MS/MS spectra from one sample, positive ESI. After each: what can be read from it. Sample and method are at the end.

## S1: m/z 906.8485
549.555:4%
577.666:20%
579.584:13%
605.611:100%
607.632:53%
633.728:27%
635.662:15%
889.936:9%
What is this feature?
Composition C57H112NO6+; not identified further. Confidence 0.95. Retention 29.2 min.
Peaks:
m/z 633.728 C45H93+
m/z 577.666 C41H85+

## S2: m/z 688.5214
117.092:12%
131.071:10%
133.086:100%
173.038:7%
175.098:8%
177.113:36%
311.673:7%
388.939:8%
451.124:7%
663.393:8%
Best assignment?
C34H74NO12+; most likely C34H70O12 as [M+NH4]+. No structure assigned. Likely class: Organooxygen compounds. Confidence 0.96. Retention 7.1 min.
Chance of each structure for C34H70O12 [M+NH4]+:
CCCCCCCCCCCCOCCOCCOCCOCCOCCOCCOCCOCCOCCOCCOCCO: 0.44
CCCCCCCCCOCCOCCOCCOCCOCCOCCOCCOCCOCCOCCOCCOCCC: 0.15
CCCCCCCOCCOCCOCCOCCOCCOCCOCCOCCOCCOCCOCCOCCCCC: 0.04
CCCCCCCCOCCOCCOCCOCCOCCOCCOCCOCCOCCOCCOCCOCCCC: 0.04
other: 0.33
Peaks:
m/z 177.113 C8H17O4+
m/z 133.086 C6H13O3+
m/z 131.071 C6H11O3+
m/z 117.092 C6H13O2+

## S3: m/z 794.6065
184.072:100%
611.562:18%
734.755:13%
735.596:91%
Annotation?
Level 3: PC O-38:5 | C46H84NO7P | [M+H]+. Retention 20.2 min.
Peaks:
m/z 184.072 C9H12O4+•

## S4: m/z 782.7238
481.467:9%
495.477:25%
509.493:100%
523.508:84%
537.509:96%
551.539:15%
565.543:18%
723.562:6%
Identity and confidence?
Best ion formula, uncertain: C48H96NO6+. Retention 27.6 min.
Peaks:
m/z 551.539 C36H71O3+
m/z 523.508 C34H67O3+
m/z 509.493 C33H65O3+
m/z 495.477 C32H63O3+

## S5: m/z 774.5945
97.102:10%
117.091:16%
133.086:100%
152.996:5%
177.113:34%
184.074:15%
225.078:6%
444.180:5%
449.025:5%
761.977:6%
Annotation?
C39H84NO13+; most likely C39H80O13 as [M+NH4]+. No structure assigned. Confidence 0.95. Retention 9.0 min.
Chance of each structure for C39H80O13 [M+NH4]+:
CCCCCCCCCCCCCCCOCCOCCOCCOCCOCCOCCOCCOCCOCCOCCOCCOCCO: 0.48
other: 0.52
Peaks:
m/z 184.074 C9H12O4+•
m/z 177.113 C8H17O4+
m/z 133.086 C6H13O3+
m/z 117.091 C6H13O2+
m/z 97.102 C7H13+

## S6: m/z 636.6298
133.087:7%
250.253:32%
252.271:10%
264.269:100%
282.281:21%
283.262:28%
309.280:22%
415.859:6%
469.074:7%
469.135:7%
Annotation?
Level 3: Cer 41:1;O2 | C41H81NO3 | [M+H]+. Retention 25.1 min.
Peaks:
m/z 264.269 C18H34N+
m/z 250.253 C17H32N+

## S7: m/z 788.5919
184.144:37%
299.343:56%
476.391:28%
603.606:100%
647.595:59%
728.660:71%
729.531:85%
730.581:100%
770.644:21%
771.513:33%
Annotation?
No annotation. Retention 16.7 min.

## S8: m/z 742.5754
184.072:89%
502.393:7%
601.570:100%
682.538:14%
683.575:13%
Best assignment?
ether phosphatidylcholine; PC O-34:3; C42H80NO7P; [M+H]+. Only the total of carbons and double bonds is known. Retention 20.2 min.
Peaks:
m/z 683.575 C41H80O5P+ (loss of CHNO2)
m/z 601.570 C37H78O3P+

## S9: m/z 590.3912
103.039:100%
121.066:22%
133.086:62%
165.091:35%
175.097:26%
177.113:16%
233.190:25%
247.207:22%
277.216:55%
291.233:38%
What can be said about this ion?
C30H56NO10+; most likely C30H52O10 as [M+NH4]+. No structure assigned. Confidence 0.93. Retention 4.2 min.
Chance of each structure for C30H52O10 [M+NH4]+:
CC(C)(C)CC(C)(C)c1ccc(OCCOCCOCCOCCOCCOCCOCCOCC(=O)O)cc1 (in silico): 0.20
CCCCCCCCc1ccc(OCCOCCOCCOCCOCCOCCOCCOCC(=O)O)cc1: 0.08
other: 0.72
Peaks:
m/z 291.233 C19H31O2+
m/z 277.216 C18H29O2+
m/z 233.190 C16H25O+
m/z 177.113 C8H17O4+
m/z 175.097 C8H15O4+
m/z 165.091 C10H13O2+
m/z 133.086 C6H13O3+
m/z 121.066 C8H9O+
m/z 103.039 C4H7O3+

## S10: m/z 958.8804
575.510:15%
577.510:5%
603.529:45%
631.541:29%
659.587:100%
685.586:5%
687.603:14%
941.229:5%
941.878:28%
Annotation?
Composition C61H116NO6+; not identified further. Confidence 1.00. Retention 29.0 min.
Peaks:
m/z 941.878 C61H115NO5+•
m/z 659.587 C42H77NO4+•

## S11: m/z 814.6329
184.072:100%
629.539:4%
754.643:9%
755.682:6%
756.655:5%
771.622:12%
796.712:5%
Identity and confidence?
phosphatidylcholine; PC 38:2; C46H88NO8P; [M+H]+. Sum composition; the individual chains are not resolved. Retention 22.8 min.
Peaks:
m/z 184.072 C9H12O4+•

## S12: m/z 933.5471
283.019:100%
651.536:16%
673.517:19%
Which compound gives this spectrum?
[M+Na]+ of PI 40:6, C49H83O13P. Confidence 0.98. Retention 17.0 min.
Peaks:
m/z 651.536 C43H71O4+
m/z 283.019 C6H13NaO9P+

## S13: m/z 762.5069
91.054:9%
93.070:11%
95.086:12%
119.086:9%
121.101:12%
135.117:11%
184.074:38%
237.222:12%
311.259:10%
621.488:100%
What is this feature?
Composition C43H73NO8P+; not identified further. Confidence 1.00. Retention 16.9 min.
Peaks:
m/z 621.488 C41H65O4+
m/z 311.259 C19H35O3+
m/z 237.222 C16H29O+
m/z 184.074 C5H15NO4P+
m/z 135.117 C10H15+
m/z 121.101 C9H13+
m/z 119.086 C9H11+
m/z 95.086 C7H11+
m/z 93.070 C7H9+
m/z 91.054 C7H7+

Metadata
Organism or sample type: Homo sapiens
MS platform: LTQ Orbitrap Velos
Preparation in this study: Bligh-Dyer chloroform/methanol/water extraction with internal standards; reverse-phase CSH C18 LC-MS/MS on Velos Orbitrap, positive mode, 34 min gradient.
Strain: HEK293T
Time: 48 h
Material: cells
Title: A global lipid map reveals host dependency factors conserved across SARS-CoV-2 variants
